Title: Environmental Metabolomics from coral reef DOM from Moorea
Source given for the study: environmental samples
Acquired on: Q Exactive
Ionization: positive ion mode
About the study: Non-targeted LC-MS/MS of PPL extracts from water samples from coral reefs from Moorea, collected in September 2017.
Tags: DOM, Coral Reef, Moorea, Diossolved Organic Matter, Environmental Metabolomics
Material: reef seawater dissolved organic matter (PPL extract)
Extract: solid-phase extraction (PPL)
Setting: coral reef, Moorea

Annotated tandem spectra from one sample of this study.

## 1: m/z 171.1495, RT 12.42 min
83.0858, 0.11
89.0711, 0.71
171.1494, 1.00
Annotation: Likely formula C9H18N2O ([M+H]+, ion C9H19N2O+). Confidence 0.94.
Possible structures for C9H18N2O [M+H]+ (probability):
- 2-amino-N-cyclohexylpropanamide, CC(N)C(=O)NC1CCCCC1 (0.08)
- 2-(methylamino)-N-(1-methylcyclopentyl)acetamide, CNCC(=O)NC1(C)CCCC1 (0.04)
- 1-Cyclohexyl-3-ethylurea, CCNC(=O)NC1CCCCC1 (0.04)
- other (0.84)
Peaks:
- 171.1494 = C9H19N2O+ (precursor)
- 89.0711 = C3H9N2O+ (loss of C6H10)
- 83.0858 = C6H11+ (loss of C3H8N2O)

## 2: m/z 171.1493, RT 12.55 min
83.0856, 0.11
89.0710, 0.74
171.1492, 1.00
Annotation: Likely formula C9H18N2O ([M+H]+, ion C9H19N2O+). Confidence 0.93.
Possible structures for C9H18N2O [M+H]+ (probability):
- 2-amino-N-cyclohexylpropanamide, CC(N)C(=O)NC1CCCCC1 (0.08)
- 2-(methylamino)-N-(1-methylcyclopentyl)acetamide, CNCC(=O)NC1(C)CCCC1 (0.04)
- 1-Cyclohexyl-3-ethylurea, CCNC(=O)NC1CCCCC1 (0.04)
- other (0.84)
Peaks:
- 171.1492 = C9H19N2O+ (precursor)
- 89.0710 = C3H9N2O+ (loss of C6H10)
- 83.0856 = C6H11+ (loss of C3H8N2O)

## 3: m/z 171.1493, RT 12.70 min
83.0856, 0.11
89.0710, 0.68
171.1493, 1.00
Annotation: Likely formula C9H18N2O ([M+H]+, ion C9H19N2O+). Confidence 0.94.
Possible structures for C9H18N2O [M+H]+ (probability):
- 2-amino-N-cyclohexylpropanamide, CC(N)C(=O)NC1CCCCC1 (0.08)
- 2-(methylamino)-N-(1-methylcyclopentyl)acetamide, CNCC(=O)NC1(C)CCCC1 (0.04)
- 1-Cyclohexyl-3-ethylurea, CCNC(=O)NC1CCCCC1 (0.04)
- other (0.84)
Peaks:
- 171.1493 = C9H19N2O+ (precursor)
- 89.0710 = C3H9N2O+ (loss of C6H10)
- 83.0856 = C6H11+ (loss of C3H8N2O)

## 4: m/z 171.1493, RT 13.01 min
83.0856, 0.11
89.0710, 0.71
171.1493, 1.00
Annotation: Likely formula C9H18N2O ([M+H]+, ion C9H19N2O+). Confidence 0.93.
Possible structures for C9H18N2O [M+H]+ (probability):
- 2-amino-N-cyclohexylpropanamide, CC(N)C(=O)NC1CCCCC1 (0.08)
- 2-(methylamino)-N-(1-methylcyclopentyl)acetamide, CNCC(=O)NC1(C)CCCC1 (0.04)
- 1-Cyclohexyl-3-ethylurea, CCNC(=O)NC1CCCCC1 (0.04)
- other (0.84)
Peaks:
- 171.1493 = C9H19N2O+ (precursor)
- 89.0710 = C3H9N2O+ (loss of C6H10)
- 83.0856 = C6H11+ (loss of C3H8N2O)

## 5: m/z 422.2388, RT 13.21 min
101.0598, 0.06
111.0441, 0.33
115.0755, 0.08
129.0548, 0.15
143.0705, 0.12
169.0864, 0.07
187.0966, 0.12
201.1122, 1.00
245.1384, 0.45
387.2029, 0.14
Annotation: Likely formula C19H32O9 ([M+NH4]+, ion C19H36NO9+). Confidence 0.98.
Peaks:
- 387.2029 = C19H31O8+ (loss of H2O + NH3)
- 245.1384 = C12H21O5+
- 201.1122 = C10H17O4+
- 187.0966 = C9H15O4+
- 169.0864 = C9H13O3+
- 143.0705 = C7H11O3+
- 129.0548 = C6H9O3+
- 115.0755 = C6H11O2+
- 111.0441 = C6H7O2+
- 101.0598 = C5H9O2+

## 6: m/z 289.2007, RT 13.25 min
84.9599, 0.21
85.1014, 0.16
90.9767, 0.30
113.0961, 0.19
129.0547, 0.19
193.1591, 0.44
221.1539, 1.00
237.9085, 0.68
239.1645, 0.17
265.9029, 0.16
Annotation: The ion is C15H29O5+. This ion alone may not settle the call. Confidence 0.92.
Peaks:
- 239.1645 = C14H23O3+ (loss of CH6O2)
- 221.1539 = C14H21O2+ (loss of CH8O3)
- 193.1591 = C13H21O+ (loss of C2H8O4)
- 129.0547 = C6H9O3+
- 113.0961 = C7H13O+
- 85.1014 = C6H13+

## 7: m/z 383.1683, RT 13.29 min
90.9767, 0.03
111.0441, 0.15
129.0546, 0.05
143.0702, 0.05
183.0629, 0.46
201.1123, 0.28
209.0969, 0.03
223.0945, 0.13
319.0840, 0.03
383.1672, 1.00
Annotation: Likely formula C17H28O8 ([M+Na]+, ion C17H28NaO8+). Confidence 0.97.
Peaks:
- 383.1672 = C17H28NaO8+ (precursor)
- 223.0945 = C10H16NaO4+
- 209.0969 = C15H13O+
- 201.1123 = C10H17O4+
- 183.0629 = C7H12NaO4+
- 143.0702 = C7H11O3+
- 129.0546 = C6H9O3+
- 111.0441 = C6H7O2+

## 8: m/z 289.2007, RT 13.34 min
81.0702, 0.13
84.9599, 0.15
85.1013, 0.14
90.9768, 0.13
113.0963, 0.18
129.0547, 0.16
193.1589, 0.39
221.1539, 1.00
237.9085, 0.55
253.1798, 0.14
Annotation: Likely formula C15H28O5 ([M+H]+, ion C15H29O5+). Confidence 0.96.
Peaks:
- 253.1798 = C15H25O3+ (loss of 2 H2O)
- 221.1539 = C14H21O2+ (loss of CH8O3)
- 193.1589 = C13H21O+ (loss of C2H8O4)
- 129.0547 = C6H9O3+
- 113.0963 = C7H13O+
- 85.1013 = C6H13+
- 81.0702 = C6H9+
